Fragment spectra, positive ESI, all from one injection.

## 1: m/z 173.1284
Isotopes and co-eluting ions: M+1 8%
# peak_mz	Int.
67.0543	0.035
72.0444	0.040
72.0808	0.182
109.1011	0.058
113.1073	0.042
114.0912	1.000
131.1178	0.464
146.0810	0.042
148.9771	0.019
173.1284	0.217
[M+H]+, C8H16N2O2, CC(=O)NCCCCNC(C)=O, N-(4-acetamidobutyl)acetamide [level 2] A positional isomer or stereoisomer could give the same spectrum. Compound class: Organic acids and derivatives / Carboxylic acids and derivatives. It comes off at 533 s. CE 25.
Peak formulas, by exact mass: 72.0444: C3H6NO+ | 72.0808: C4H10N+ | 113.1073: C6H13N2+ (loss of C2H4O2) | 114.0912: C6H12NO+ (*CCCCNC(C)=O) | 131.1178: C6H15N2O+ (loss of C2H2O) | 173.1284: C8H17N2O2+ precursor

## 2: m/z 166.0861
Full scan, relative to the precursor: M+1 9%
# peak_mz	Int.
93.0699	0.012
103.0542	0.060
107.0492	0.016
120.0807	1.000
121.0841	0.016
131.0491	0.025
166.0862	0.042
C9H11NO2, seen as [M+H]+. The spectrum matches Phenylalanine, NC(Cc1ccccc1)C(=O)O (MSI level 2). It comes off at 423 s. CE 25.
Peak formulas, by exact mass: 93.0699: C7H9+ (loss of C2H3NO2) | 103.0542: C8H7+ (loss of CH5NO2) | 107.0492: C7H7O+ (loss of C2H5NO) | 120.0807: C8H10N+ (loss of CH2O2) | 131.0491: C9H7O+ (loss of H2O + NH3) | 166.0862: C9H12NO2+ precursor

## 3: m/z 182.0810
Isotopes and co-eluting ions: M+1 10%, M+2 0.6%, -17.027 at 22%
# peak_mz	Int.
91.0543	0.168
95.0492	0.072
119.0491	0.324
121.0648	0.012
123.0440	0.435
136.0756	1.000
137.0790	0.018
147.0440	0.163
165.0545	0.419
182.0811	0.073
The ion is C9H12NO3+. Likely class: Carboxylic acids and derivatives. It comes off at 196 s. CE 25.
Peak formulas, by exact mass: 91.0543: C7H7+ (loss of C2H5NO3) | 95.0492: C6H7O+ (loss of C3H5NO2) | 119.0491: C8H7O+ (loss of CH5NO2) | 123.0440: C7H7O2+ (loss of C2H5NO) | 136.0756: C8H10NO+ (loss of CH2O2) | 147.0440: C9H7O2+ (loss of H2O + NH3) | 165.0545: C9H9O3+ (loss of NH3) | 182.0811: C9H12NO3+ precursor

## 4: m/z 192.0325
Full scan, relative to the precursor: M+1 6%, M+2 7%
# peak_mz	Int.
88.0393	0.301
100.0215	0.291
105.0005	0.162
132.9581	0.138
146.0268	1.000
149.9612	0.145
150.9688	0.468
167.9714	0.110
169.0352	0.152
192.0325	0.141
The ion is C6H10NO4S+. Likely class: Carboxylic acids and derivatives. It comes off at 188 s. CE 25.
Peak formulas, by exact mass: 88.0393: C3H6NO2+ | 100.0215: C4H6NS+ (loss of C2H4O4) | 105.0005: C3H5O2S+ (loss of C3H5NO2) | 132.9581: C3HO4S+ (loss of C3H9N) | 146.0268: C5H8NO2S+ (loss of CH2O2) | 192.0325: C6H10NO4S+ precursor
Structure candidates for C6H9NO4S [M+H]+, most likely first: 2-methyl-1,3-thiazolidine-2,4-dicarboxylic acid, CC1(C(=O)O)NC(C(=O)O)CS1, p=0.13 | other, p=0.87

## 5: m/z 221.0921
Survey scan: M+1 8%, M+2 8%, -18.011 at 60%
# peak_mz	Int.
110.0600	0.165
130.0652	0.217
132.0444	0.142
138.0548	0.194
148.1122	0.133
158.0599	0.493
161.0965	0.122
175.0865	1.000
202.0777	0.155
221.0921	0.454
Ion C11H13N2O3+, likely [M+H]+ of C11H12N2O3; structure open. It comes off at 515 s. CE 25.
Peak formulas, by exact mass: 110.0600: C6H8NO+ | 130.0652: C9H8N+ (loss of C2H5NO3) | 132.0444: C8H6NO+ (loss of C3H7NO2) | 138.0548: C7H8NO2+ (loss of C4H5NO) | 158.0599: C10H8NO+ (loss of CH5NO2) | 175.0865: C10H11N2O+ (loss of CH2O2) | 221.0921: C11H13N2O3+ precursor
Structure candidates for C11H12N2O3 [M+H]+, most likely first: Oxindolylalanine, NC(CC1C(=O)Nc2ccccc21)C(=O)O, p=0.36 | O=C(O)C1CC2c3ccccc3NOC2N1, p=0.04 | 2-(3-amino-2-oxo-3,4-dihydro-1H-quinolin-4-yl)acetic acid, NC1C(=O)Nc2ccccc2C1CC(=O)O, p=0.04 | O=C(O)C1CC2(O)c3ccccc3NC2N1, p=0.03 | other, p=0.53

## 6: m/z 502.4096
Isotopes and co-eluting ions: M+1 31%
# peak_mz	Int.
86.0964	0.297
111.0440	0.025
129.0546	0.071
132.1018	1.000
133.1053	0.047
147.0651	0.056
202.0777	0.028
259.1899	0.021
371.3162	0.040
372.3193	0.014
Formula only (level 4): ion C28H56NO6+; adduct uncertain. It comes off at 212 s. CE 25.
Peak formulas, by exact mass: 129.0546: C6H9O3+ | 147.0651: C6H11O4+

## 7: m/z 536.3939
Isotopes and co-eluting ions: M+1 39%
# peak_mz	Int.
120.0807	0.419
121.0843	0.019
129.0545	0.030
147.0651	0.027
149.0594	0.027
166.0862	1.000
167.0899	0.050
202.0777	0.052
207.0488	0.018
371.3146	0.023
The ion is best explained as C31H54NO6+. It comes off at 424 s. CE 25.
Peak formulas, by exact mass: 120.0807: C8H10N+ | 166.0862: C9H12NO2+

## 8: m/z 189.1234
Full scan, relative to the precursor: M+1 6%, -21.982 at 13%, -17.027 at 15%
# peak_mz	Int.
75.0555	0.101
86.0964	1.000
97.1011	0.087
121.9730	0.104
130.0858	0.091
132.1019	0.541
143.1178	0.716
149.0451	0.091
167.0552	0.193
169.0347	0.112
Ion C8H17N2O3+, likely [M+H]+ of C8H16N2O3; structure open. Likely class: Carboxylic acids and derivatives. It comes off at 334 s. CE 25.
Peak formulas, by exact mass: 75.0555: C2H7N2O+ | 86.0964: C5H12N+ | 97.1011: C7H13+ (loss of CH4N2O3) | 130.0858: C6H12NO2+ (loss of C2H5NO) | 132.1019: C6H14NO2+ (loss of C2H3NO) | 143.1178: C7H15N2O+ (loss of CH2O2)
Structure candidates for C8H16N2O3 [M+H]+, most likely first: Gly-Ile, CCC(C)C(NC(=O)CN)C(=O)O, p=0.10 | Gly-Leu, CC(C)CC(NC(=O)CN)C(=O)O, p=0.10 | other, p=0.80

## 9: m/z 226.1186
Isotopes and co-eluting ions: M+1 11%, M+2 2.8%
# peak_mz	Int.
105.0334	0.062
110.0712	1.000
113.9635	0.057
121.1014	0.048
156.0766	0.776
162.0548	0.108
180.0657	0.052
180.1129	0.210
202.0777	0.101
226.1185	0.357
Ion C10H16N3O3+, likely [M+H]+ of C10H15N3O3; structure open. Likely class: Carboxylic acids and derivatives. It comes off at 202 s. CE 25.
Peak formulas, by exact mass: 105.0334: C7H5O+ | 110.0712: C5H8N3+ | 121.1014: C9H13+ | 156.0766: C6H10N3O2+ (loss of C4H6O) | 162.0548: C9H8NO2+ (loss of CH8N2O) | 180.0657: C9H10NO3+ (loss of CH6N2) | 180.1129: C9H14N3O+ (loss of CH2O2) | 226.1185: C10H16N3O3+ precursor

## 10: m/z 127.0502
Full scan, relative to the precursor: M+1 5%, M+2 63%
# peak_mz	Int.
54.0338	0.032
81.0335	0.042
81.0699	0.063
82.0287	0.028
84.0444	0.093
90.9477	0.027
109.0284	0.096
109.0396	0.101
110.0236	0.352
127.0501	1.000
Tentative: Thymine (C5H6N2O2, [M+H]+), Cc1cnc(O)nc1O, or a close isomer. It comes off at 326 s. CE 25.
Peak formulas, by exact mass: 54.0338: C3H4N+ (loss of C2H3NO2) | 82.0287: C4H4NO+ (loss of CH3NO) | 84.0444: C4H6NO+ (loss of HNCO) | 109.0396: C5H5N2O+ (loss of H2O) | 110.0236: C5H4NO2+ (loss of NH3) | 127.0501: C5H7N2O2+ precursor

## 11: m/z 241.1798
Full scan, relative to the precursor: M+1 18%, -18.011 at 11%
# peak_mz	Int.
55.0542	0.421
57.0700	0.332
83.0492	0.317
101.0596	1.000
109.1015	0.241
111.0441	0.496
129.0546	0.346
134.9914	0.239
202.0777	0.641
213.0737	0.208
The ion is C14H25O3+. It comes off at 383 s. CE 25.
Peak formulas, by exact mass: 55.0542: C4H7+ | 57.0700: C4H9+ | 83.0492: C5H7O+ | 101.0596: C5H9O2+ | 109.1015: C8H13+ | 111.0441: C6H7O2+ | 129.0546: C6H9O3+

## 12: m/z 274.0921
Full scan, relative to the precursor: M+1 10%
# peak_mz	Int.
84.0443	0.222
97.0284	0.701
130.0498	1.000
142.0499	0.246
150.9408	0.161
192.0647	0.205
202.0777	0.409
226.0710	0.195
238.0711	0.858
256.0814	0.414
Ion formula probably C11H16NO7+. It comes off at 209 s. CE 25.
Peak formulas, by exact mass: 84.0443: C4H6NO+ | 97.0284: C5H5O2+ | 130.0498: C5H8NO3+ | 142.0499: C6H8NO3+ | 192.0647: C10H10NO3+ (loss of CH6O4) | 226.0710: C10H12NO5+ (loss of CH4O2) | 238.0711: C11H12NO5+ (loss of 2 H2O) | 256.0814: C11H14NO6+ (loss of H2O)

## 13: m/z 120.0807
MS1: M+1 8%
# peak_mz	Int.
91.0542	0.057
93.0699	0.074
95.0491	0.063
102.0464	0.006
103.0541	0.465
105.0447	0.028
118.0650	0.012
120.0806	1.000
The ion is C8H10N+. Possibly formed in the source. It comes off at 422 s. CE 25.
Peak formulas, by exact mass: 91.0542: C7H7+ (loss of CH3N) | 93.0699: C7H9+ (loss of HCN) | 103.0541: C8H7+ (loss of NH3) | 120.0806: C8H10N+ precursor

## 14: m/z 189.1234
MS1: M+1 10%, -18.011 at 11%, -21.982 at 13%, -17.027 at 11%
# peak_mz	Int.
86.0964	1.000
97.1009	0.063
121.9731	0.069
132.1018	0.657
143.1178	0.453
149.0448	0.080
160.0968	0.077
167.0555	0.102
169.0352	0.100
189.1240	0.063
Ion C8H17N2O3+, likely [M+H]+ of C8H16N2O3; structure open. Likely class: Carboxylic acids and derivatives. It comes off at 374 s. CE 25.
Peak formulas, by exact mass: 86.0964: C5H12N+ | 97.1009: C7H13+ (loss of CH4N2O3) | 132.1018: C6H14NO2+ (loss of C2H3NO) | 143.1178: C7H15N2O+ (loss of CH2O2) | 160.0968: C7H14NO3+ (loss of CH3N) | 189.1240: C8H17N2O3+ precursor
Structure candidates for C8H16N2O3 [M+H]+, most likely first: Gly-Ile, CCC(C)C(NC(=O)CN)C(=O)O, p=0.08 | Gly-Leu, CC(C)CC(NC(=O)CN)C(=O)O, p=0.08 | other, p=0.84

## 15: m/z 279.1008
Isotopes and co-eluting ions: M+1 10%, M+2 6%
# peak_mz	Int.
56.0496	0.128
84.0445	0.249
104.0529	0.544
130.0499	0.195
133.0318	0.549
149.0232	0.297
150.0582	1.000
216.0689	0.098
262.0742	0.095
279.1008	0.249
C10H18N2O5S, seen as [M+H]+. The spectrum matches gamma-Glutamylmethionine, CSCCC(NC(=O)CCC(N)C(=O)O)C(=O)O (MSI level 2). Regioisomers cannot be ruled out by MS2. Class: Organic acids and derivatives / Carboxylic acids and derivatives. It comes off at 487 s. CE 25.
Peak formulas, by exact mass: 56.0496: C3H6N+ | 84.0445: C4H6NO+ | 104.0529: C4H10NS+ | 130.0499: C5H8NO3+ (*C(=O)CCC(N)C(=O)O) | 133.0318: C5H9O2S+ (*C(CCSC)C(=O)O) | 150.0582: C5H12NO2S+ (*NC(CCSC)C(=O)O) | 216.0689: C9H14NO3S+ (loss of CH5NO2) | 262.0742: C10H16NO5S+ (loss of NH3) | 279.1008: C10H19N2O5S+ precursor

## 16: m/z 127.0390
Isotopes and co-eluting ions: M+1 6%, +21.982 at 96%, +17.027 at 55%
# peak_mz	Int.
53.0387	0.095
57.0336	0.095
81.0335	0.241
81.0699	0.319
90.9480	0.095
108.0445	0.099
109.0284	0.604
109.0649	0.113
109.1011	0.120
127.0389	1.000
The ion is C6H7O3+. It comes off at 255 s. CE 25.
Peak formulas, by exact mass: 53.0387: C4H5+ (loss of C2H2O3) | 57.0336: C3H5O+ (loss of C3H2O2) | 81.0335: C5H5O+ (loss of CH2O2) | 109.0284: C6H5O2+ (loss of H2O) | 127.0389: C6H7O3+ precursor

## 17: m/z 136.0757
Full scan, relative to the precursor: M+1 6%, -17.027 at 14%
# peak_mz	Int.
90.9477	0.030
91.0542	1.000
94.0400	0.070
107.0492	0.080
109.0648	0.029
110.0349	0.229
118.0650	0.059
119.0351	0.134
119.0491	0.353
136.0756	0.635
The ion is C8H10NO+. Possibly formed in the source. It comes off at 196 s. CE 25.
Peak formulas, by exact mass: 91.0542: C7H7+ (loss of CH3NO) | 107.0492: C7H7O+ (loss of CH3N) | 118.0650: C8H8N+ (loss of H2O) | 119.0491: C8H7O+ (loss of NH3) | 136.0756: C8H10NO+ precursor

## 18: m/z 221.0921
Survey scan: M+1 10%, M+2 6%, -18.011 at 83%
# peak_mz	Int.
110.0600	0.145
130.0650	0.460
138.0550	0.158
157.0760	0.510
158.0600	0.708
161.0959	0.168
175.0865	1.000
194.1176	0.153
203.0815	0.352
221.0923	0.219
Ion C11H13N2O3+, likely [M+H]+ of C11H12N2O3; structure open. It comes off at 299 s. CE 25.
Peak formulas, by exact mass: 110.0600: C6H8NO+ | 130.0650: C9H8N+ (loss of C2H5NO3) | 138.0550: C7H8NO2+ (loss of C4H5NO) | 157.0760: C10H9N2+ (loss of CH2O2 + H2O) | 158.0600: C10H8NO+ (loss of CH5NO2) | 175.0865: C10H11N2O+ (loss of CH2O2) | 203.0815: C11H11N2O2+ (loss of H2O) | 221.0923: C11H13N2O3+ precursor
Structure candidates for C11H12N2O3 [M+H]+, most likely first: Oxindolylalanine, NC(CC1C(=O)Nc2ccccc21)C(=O)O, p=0.48 | O=C(O)C1CC2c3ccccc3NOC2N1, p=0.04 | 2-(3-amino-2-oxo-3,4-dihydro-1H-quinolin-4-yl)acetic acid, NC1C(=O)Nc2ccccc2C1CC(=O)O, p=0.04 | O=C(O)C1CC2(O)c3ccccc3NC2N1, p=0.03 | other, p=0.41

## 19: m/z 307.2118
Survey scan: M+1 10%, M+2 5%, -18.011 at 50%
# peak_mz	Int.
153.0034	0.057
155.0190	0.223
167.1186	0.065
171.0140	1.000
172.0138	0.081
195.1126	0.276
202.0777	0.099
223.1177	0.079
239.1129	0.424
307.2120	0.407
No confident match or formula. It comes off at 505 s. CE 25.

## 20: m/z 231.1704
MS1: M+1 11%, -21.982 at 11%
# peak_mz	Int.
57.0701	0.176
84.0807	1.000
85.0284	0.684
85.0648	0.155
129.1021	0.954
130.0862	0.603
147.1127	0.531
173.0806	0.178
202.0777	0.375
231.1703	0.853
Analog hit: Lys-C9:0 | CCCCCCCCC(=O)NC(CCCCN)C(=O)O | [M+H]+ | delta -56.0626 | -C4H8. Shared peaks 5, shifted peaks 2. Formula C11H22N2O3, [M+H]+. The link is tentative. It comes off at 448 s. CE 25.
Peak formulas, by exact mass: 57.0701: C4H9+ | 84.0807: C5H10N+ | 85.0648: C5H9O+ | 129.1021: C6H13N2O+ | 130.0862: C6H12NO2+ | 147.1127: C6H15N2O2+ (loss of C5H8O) | 231.1703: C11H23N2O3+ precursor

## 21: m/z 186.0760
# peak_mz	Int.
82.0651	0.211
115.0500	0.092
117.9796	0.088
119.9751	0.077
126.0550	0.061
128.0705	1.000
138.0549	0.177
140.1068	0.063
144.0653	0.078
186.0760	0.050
The ion is C8H12NO4+. Possibly formed in the source. It comes off at 188 s. CE 25.
Peak formulas, by exact mass: 82.0651: C5H8N+ | 126.0550: C6H8NO2+ (loss of C2H4O2) | 128.0705: C6H10NO2+ (loss of C2H2O2) | 138.0549: C7H8NO2+ (loss of CH4O2) | 144.0653: C6H10NO3+ (loss of C2H2O) | 186.0760: C8H12NO4+ precursor

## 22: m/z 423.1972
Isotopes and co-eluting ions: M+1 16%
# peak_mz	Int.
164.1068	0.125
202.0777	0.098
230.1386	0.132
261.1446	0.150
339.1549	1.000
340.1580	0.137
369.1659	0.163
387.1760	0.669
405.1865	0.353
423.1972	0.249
Ion C17H31N2O10+, likely [M+H]+ of C17H30N2O10; structure open. Likely class: Carboxylic acids and derivatives. It comes off at 318 s. CE 25.
Peak formulas, by exact mass: 164.1068: C10H14NO+ | 230.1386: C11H20NO4+ | 261.1446: C11H21N2O5+ | 339.1549: C16H23N2O6+ (loss of CH8O4) | 369.1659: C17H25N2O7+ (loss of 3 H2O) | 387.1760: C17H27N2O8+ (loss of 2 H2O) | 405.1865: C17H29N2O9+ (loss of H2O) | 423.1972: C17H31N2O10+ precursor
Structure candidates for C17H30N2O10 [M+H]+, most likely first: CC(C)CC(NCC(=O)C(O)C(O)C(O)CO)C(=O)NC(CCC(=O)O)C(=O)O (in silico), p=0.14 | N-Fructosyl isoleucylglutamate, CCC(C)C(NCC1(O)OCC(O)C(O)C1O)C(=O)NC(CCC(=O)O)C(=O)O, p=0.05 | CCC(C)C(NCC(=O)C(O)C(O)C(O)CO)C(=O)NC(CCC(=O)O)C(=O)O (in silico), p=0.03 | other, p=0.78

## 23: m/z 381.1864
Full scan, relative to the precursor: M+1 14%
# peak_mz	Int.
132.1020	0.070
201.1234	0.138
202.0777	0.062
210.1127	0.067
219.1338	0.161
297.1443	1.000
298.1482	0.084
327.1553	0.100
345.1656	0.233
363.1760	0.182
Ion C15H29N2O9+, likely [M+H]+ of C15H28N2O9; structure open. Likely class: Carboxylic acids and derivatives. It comes off at 411 s. CE 25.
Peak formulas, by exact mass: 132.1020: C6H14NO2+ | 201.1234: C9H17N2O3+ | 219.1338: C9H19N2O4+ | 297.1443: C14H21N2O5+ (loss of CH8O4) | 327.1553: C15H23N2O6+ (loss of 3 H2O) | 345.1656: C15H25N2O7+ (loss of 2 H2O) | 363.1760: C15H27N2O8+ (loss of H2O)

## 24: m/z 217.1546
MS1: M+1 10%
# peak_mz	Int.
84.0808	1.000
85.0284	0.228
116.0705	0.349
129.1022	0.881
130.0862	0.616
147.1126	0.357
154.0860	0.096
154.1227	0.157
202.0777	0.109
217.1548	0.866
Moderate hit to Lys-C4:0, CCCC(=O)NC(CCCCN)C(=O)O; C10H20N2O3 as [M+H]+. The formula is firmer than the structure. Alternative with the same formula: C4:0 N-Acyl Lysine (CCCC(=O)NCCCCC(N)C(=O)O). It comes off at 194 s. CE 25.
Peak formulas, by exact mass: 84.0808: C5H10N+ | 116.0705: C5H10NO2+ | 129.1022: C6H13N2O+ (loss of C4H8O2) | 130.0862: C6H12NO2+ (loss of C4H9NO) | 147.1126: C6H15N2O2+ (loss of C4H6O) | 154.1227: C9H16NO+ (loss of CH5NO2) | 217.1548: C10H21N2O3+ precursor

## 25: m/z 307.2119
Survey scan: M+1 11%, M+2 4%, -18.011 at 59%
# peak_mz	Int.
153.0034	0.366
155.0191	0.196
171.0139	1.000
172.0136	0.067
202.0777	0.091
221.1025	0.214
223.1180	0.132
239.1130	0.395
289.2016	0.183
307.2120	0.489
Unknown. It comes off at 311 s. CE 25.

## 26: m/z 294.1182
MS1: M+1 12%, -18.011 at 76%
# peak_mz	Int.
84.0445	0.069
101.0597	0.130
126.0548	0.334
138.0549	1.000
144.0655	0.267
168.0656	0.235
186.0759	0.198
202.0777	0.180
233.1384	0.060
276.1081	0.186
N-Acetylmuramic Acid, C11H19NO8, [M+H]+, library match (level 2). SMILES CC(=O)NC1C(O)OC(CO)C(O)C1OC(C)C(=O)O. It comes off at 353 s. CE 25.
Peak formulas, by exact mass: 84.0445: C4H6NO+ | 126.0548: C6H8NO2+ | 138.0549: C7H8NO2+ | 144.0655: C6H10NO3+ | 168.0656: C8H10NO3+ | 186.0759: C8H12NO4+ | 276.1081: C11H18NO7+ (loss of H2O)

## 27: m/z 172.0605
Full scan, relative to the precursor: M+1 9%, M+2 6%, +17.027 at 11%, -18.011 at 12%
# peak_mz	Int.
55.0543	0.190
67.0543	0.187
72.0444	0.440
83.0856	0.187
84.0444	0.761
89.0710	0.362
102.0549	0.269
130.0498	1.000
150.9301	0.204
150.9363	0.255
The ion is C7H10NO4+. It comes off at 246 s. CE 25.
Peak formulas, by exact mass: 55.0543: C4H7+ | 67.0543: C5H7+ | 72.0444: C3H6NO+ | 84.0444: C4H6NO+ (loss of C3H4O3) | 102.0549: C4H8NO2+ (loss of C3H2O2) | 130.0498: C5H8NO3+ (loss of C2H2O)

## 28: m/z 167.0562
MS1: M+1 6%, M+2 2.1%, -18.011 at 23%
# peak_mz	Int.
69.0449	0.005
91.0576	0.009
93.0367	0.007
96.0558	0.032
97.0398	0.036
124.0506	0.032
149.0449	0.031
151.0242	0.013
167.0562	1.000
Ion C6H7N4O2+, likely [M+H]+ of C6H6N4O2; structure open. It comes off at 263 s. CE 25.
Peak formulas, by exact mass: 69.0449: C3H5N2+ (loss of C3H2N2O2) | 96.0558: C4H6N3+ (loss of C2HNO2) | 97.0398: C4H5N2O+ (loss of C2H2N2O) | 124.0506: C5H6N3O+ (loss of HNCO) | 149.0449: C6H5N4O+ (loss of H2O) | 151.0242: C5H3N4O2+ (loss of CH4) | 167.0562: C6H7N4O2+ precursor
Structure candidates for C6H6N4O2 [M+H]+, most likely first: 3-Methylxanthine, Cn1c(=O)[nH]c(=O)c2[nH]cnc21, p=0.23 | 7-methylxanthine, Cn1cnc2nc(O)nc(O)c21, p=0.06 | 7-methyl-3,9-dihydropurine-2,8-dione, Cn1c(=O)[nH]c2[nH]c(=O)ncc21, p=0.04 | other, p=0.67

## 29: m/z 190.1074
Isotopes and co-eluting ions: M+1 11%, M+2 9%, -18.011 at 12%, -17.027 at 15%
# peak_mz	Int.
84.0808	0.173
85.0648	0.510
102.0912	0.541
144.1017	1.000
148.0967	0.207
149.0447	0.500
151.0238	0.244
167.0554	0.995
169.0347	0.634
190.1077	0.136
The ion is C8H16NO4+. Likely class: Carboxylic acids and derivatives. It comes off at 516 s. CE 25.
Peak formulas, by exact mass: 84.0808: C5H10N+ | 85.0648: C5H9O+ | 102.0912: C5H12NO+ (loss of C3H4O3) | 144.1017: C7H14NO2+ (loss of CH2O2) | 148.0967: C6H14NO3+ (loss of C2H2O) | 190.1077: C8H16NO4+ precursor

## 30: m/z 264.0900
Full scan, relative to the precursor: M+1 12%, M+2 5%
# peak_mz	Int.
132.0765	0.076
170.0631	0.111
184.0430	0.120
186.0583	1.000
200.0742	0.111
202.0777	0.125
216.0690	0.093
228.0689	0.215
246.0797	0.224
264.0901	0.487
Ion C10H18NO5S+, likely [M+H]+ of C10H17NO5S; structure open. Likely class: Azoles. It comes off at 282 s. CE 25.
Peak formulas, by exact mass: 170.0631: C8H12NOS+ (loss of C2H6O4) | 184.0430: C8H10NO2S+ (loss of C2H8O3) | 186.0583: C8H12NO2S+ (loss of C2H6O3) | 200.0742: C9H14NO2S+ (loss of CH2O2 + H2O) | 216.0690: C9H14NO3S+ (loss of CH4O2) | 228.0689: C10H14NO3S+ (loss of 2 H2O) | 246.0797: C10H16NO4S+ (loss of H2O) | 264.0901: C10H18NO5S+ precursor

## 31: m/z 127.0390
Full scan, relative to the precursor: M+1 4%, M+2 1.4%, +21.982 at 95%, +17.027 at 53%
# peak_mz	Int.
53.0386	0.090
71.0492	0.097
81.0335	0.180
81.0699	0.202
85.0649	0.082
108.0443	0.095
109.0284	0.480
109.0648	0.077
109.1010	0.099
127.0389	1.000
The ion is C6H7O3+. It comes off at 275 s. CE 25.
Peak formulas, by exact mass: 53.0386: C4H5+ (loss of C2H2O3) | 71.0492: C4H7O+ (loss of C2O2) | 81.0335: C5H5O+ (loss of CH2O2) | 109.0284: C6H5O2+ (loss of H2O) | 127.0389: C6H7O3+ precursor

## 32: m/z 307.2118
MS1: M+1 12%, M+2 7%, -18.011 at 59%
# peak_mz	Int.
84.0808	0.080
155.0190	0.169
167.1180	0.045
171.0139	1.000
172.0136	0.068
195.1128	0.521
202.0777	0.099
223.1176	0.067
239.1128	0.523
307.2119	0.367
No annotation. It comes off at 515 s. CE 25.

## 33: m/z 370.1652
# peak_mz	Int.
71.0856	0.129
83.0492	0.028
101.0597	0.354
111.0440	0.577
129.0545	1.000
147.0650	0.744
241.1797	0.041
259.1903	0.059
Ion formula probably C21H24NO5+. It comes off at 538 s. CE 25.
Peak formulas, by exact mass: 71.0856: C5H11+ | 101.0597: C5H9O2+ | 111.0440: C6H7O2+ | 129.0545: C6H9O3+ | 147.0650: C6H11O4+

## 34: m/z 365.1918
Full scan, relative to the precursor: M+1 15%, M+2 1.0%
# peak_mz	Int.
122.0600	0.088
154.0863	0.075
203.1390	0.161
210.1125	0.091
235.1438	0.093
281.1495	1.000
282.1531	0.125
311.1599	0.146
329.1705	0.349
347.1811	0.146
Ion C15H29N2O8+, likely [M+H]+ of C15H28N2O8; structure open. It comes off at 437 s. CE 25.
Peak formulas, by exact mass: 122.0600: C7H8NO+ | 154.0863: C8H12NO2+ | 203.1390: C9H19N2O3+ | 235.1438: C13H19N2O2+ | 281.1495: C14H21N2O4+ (loss of CH8O4) | 311.1599: C15H23N2O5+ (loss of 3 H2O) | 329.1705: C15H25N2O6+ (loss of 2 H2O) | 347.1811: C15H27N2O7+ (loss of H2O)

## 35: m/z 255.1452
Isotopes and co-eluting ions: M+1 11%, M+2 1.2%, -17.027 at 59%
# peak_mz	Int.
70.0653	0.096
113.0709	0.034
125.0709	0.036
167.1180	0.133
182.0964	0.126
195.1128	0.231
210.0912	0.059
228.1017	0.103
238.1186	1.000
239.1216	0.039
Ion C11H19N4O3+, likely [M+H]+ of C11H18N4O3; structure open. It comes off at 543 s. CE 25.
Peak formulas, by exact mass: 70.0653: C4H8N+ | 167.1180: C9H15N2O+ (loss of C2H4N2O2) | 195.1128: C10H15N2O2+ (loss of CH4N2O) | 238.1186: C11H16N3O3+ (loss of NH3)
Structure candidates for C11H18N4O3 [M+H]+, most likely first: NC(=O)NCCCC1NC(=O)C2CCCN2C1=O (in silico), p=0.22 | other, p=0.78

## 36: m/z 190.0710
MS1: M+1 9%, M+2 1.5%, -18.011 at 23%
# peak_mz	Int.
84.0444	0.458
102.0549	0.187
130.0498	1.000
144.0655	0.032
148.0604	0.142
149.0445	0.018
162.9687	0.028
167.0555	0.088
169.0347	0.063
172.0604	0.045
Putatively N-acetyl-dl-glutamic acid (C7H11NO5, [M+H]+): CC(O)=NC(CCC(=O)O)C(=O)O No standard was run, so an isomer is possible. It comes off at 243 s. CE 25.
Peak formulas, by exact mass: 84.0444: C4H6NO+ | 102.0549: C4H8NO2+ (loss of C3H4O3) | 130.0498: C5H8NO3+ (*CC(N=C(C)O)C(=O)O) | 144.0655: C6H10NO3+ (loss of CH2O2) | 148.0604: C5H10NO4+ (loss of C2H2O) | 172.0604: C7H10NO4+ (loss of H2O)

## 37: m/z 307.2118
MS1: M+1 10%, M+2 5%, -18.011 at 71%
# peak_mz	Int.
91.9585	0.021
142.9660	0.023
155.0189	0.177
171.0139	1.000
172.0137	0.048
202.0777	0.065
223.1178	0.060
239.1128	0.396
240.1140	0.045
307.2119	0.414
No confident match or formula. It comes off at 419 s. CE 25.

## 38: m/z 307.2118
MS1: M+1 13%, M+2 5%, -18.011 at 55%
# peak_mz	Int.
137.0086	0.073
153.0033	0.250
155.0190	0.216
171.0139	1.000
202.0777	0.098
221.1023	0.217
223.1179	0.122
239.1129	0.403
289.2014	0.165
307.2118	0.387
No annotation. It comes off at 400 s. CE 25.

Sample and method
Sample origin: Homo sapiens
Acquired on: Thermo Fisher Scientific Orbitrap Fusion
Study design: The study asks whether maternal vitamin D status relates to neuroactive metabolites in breast milk and in the stool of breastfed infants. Three mother-infant dyads with sufficient and three with deficient maternal serum vitamin D were compared by untargeted LC-MS/MS of milk and stool.
Run details: material: infant stool; clinical group: maternal vitamin D deficient (25-D <20 ng/mL); extract: methanol; chromatography: Reversed phase; Phenomenex Luna C18 (100 mm x 1 mm, 3-micron, 100 angstrom Pore); sample source: Infant Stool MS Ionization
Dataset: Maternal Vitamin D Status Influences Neuroactive Metabolites in Breast Milk and Shapes the Infant Gut Metabolome
